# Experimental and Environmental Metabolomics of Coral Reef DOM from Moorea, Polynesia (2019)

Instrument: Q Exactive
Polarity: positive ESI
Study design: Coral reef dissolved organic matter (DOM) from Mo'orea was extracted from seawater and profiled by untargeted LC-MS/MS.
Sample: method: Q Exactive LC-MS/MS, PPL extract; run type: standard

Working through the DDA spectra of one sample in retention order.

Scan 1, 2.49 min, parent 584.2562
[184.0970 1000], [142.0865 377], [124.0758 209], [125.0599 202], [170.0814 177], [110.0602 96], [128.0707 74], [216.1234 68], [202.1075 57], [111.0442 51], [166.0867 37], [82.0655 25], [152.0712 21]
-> Ion formula C24H42NO15+; adduct and structure open. (p = 0.98)

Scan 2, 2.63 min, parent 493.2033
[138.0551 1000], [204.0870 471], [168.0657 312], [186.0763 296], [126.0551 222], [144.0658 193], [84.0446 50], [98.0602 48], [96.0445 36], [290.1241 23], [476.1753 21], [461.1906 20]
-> Ion formula C20H33N2O12+; adduct and structure open. (p = 1.00)

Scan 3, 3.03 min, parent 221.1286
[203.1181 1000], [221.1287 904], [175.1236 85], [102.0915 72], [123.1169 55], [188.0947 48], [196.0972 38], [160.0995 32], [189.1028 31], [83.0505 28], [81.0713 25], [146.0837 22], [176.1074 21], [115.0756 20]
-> C12H17N2O2+; most likely C12H16N2O2 as [M+H]+. No structure assigned. (p = 0.78)

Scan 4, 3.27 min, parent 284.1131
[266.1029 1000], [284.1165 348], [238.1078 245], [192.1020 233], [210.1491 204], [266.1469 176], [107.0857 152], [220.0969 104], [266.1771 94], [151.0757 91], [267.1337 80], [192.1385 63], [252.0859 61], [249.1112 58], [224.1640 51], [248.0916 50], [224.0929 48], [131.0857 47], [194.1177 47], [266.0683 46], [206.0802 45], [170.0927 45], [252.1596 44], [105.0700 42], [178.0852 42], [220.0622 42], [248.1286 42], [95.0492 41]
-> C13H18NO6+; most likely C13H17NO6 as [M+H]+. No structure assigned. (p = 0.93)

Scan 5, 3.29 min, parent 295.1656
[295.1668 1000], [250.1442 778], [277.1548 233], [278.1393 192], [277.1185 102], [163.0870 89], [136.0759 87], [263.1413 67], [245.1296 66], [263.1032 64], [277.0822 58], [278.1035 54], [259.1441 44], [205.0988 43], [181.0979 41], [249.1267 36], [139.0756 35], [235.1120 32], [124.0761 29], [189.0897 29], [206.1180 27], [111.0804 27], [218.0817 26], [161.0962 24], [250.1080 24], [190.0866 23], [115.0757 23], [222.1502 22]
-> Ion formula C15H23N2O4+; adduct and structure open. (p = 0.99)
